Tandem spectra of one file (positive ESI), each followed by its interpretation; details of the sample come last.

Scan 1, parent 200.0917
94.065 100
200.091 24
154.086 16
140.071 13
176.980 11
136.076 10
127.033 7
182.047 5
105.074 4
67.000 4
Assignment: Likely formula C9H13NO4 ([M+H]+, ion C9H14NO4+). Eluted at 1.8 min.
Peak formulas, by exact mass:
- 200.091 C9H14NO4+ (precursor)
- 154.086 C8H12NO2+
- 140.071 C7H10NO2+
- 136.076 C8H10NO+
- 94.065 C6H8N+

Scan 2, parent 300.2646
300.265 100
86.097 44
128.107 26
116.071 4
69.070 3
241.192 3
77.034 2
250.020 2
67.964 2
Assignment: The ion is C16H34N3O2+. Eluted at 1.7 min.
Peak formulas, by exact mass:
- 300.265 C16H34N3O2+ (precursor)
- 241.192 C13H25N2O2+
- 128.107 C7H14NO+
- 116.071 C5H10NO2+
- 86.097 C5H12N+
- 69.070 C5H9+

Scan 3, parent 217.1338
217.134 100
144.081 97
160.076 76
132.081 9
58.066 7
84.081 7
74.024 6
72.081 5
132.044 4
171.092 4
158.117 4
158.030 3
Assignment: The ion is C13H17N2O+. Eluted at 1.5 min.
Peak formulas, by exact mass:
- 217.134 C13H17N2O+ (precursor)
- 160.076 C10H10NO+
- 144.081 C10H10N+
- 132.081 C9H10N+
- 84.081 C5H10N+
- 72.081 C4H10N+
- 58.066 C3H8N+

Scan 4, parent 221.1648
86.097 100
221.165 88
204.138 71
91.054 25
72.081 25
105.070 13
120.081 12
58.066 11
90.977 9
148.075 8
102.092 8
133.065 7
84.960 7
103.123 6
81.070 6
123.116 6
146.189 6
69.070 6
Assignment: Likely formula C13H20N2O ([M+H]+, ion C13H21N2O+). Eluted at 1.9 min.
Peak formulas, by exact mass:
- 221.165 C13H21N2O+ (precursor)
- 204.138 C13H18NO+
- 148.075 C9H10NO+
- 133.065 C9H9O+
- 123.116 C9H15+
- 120.081 C8H10N+
- 105.070 C8H9+
- 103.123 C5H15N2+
- 102.092 C5H12NO+
- 91.054 C7H7+
- 86.097 C5H12N+
- 81.070 C6H9+
- 72.081 C4H10N+
- 69.070 C5H9+
- 58.066 C3H8N+
Chance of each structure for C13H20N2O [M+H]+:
- N-(5-aminopentyl)-2-phenylacetamide, NCCCCCNC(=O)Cc1ccccc1 (in silico) (23%)
- none of these (77%)

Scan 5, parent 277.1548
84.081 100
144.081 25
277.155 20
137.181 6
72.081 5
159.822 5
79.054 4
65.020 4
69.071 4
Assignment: The ion is C15H21N2O3+. Eluted at 1.8 min.
Peak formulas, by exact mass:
- 277.155 C15H21N2O3+ (precursor)
- 144.081 C10H10N+
- 84.081 C5H10N+
- 79.054 C6H7+
- 72.081 C4H10N+
Chance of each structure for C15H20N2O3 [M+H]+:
- CC(C)C(NCCc1c[nH]c2ccc(O)cc12)C(=O)O (25%)
- none of these (75%)

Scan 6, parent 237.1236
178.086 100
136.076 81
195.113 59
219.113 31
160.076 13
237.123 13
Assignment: Likely formula C12H16N2O3 ([M+H]+, ion C12H17N2O3+). Eluted at 1.6 min.
Peak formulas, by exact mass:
- 237.123 C12H17N2O3+ (precursor)
- 219.113 C12H15N2O2+
- 195.113 C10H15N2O2+
- 178.086 C10H12NO2+
- 160.076 C10H10NO+
- 136.076 C8H10NO+

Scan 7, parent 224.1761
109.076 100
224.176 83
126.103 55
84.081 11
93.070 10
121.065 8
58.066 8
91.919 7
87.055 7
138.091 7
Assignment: Likely formula C12H21N3O ([M+H]+, ion C12H22N3O+). Eluted at 1.9 min.
Peak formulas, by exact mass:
- 224.176 C12H22N3O+ (precursor)
- 138.091 C8H12NO+
- 126.103 C6H12N3+
- 121.065 C8H9O+
- 109.076 C6H9N2+
- 93.070 C7H9+
- 87.055 C3H7N2O+
- 84.081 C5H10N+
- 58.066 C3H8N+

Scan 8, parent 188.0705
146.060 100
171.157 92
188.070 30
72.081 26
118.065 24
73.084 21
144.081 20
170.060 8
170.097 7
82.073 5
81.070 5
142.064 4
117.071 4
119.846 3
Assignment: The ion is C11H10NO2+. Eluted at 1.6 min.
Peak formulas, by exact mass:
- 188.070 C11H10NO2+ (precursor)
- 170.060 C11H8NO+
- 146.060 C9H8NO+
- 144.081 C10H10N+
- 142.064 C10H8N+
- 118.065 C8H8N+

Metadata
Source given for the study: environmental samples
Acquired on: Q Exactive
Method: C18 reversed-phase, positive mode, Q Exactive DDA
Data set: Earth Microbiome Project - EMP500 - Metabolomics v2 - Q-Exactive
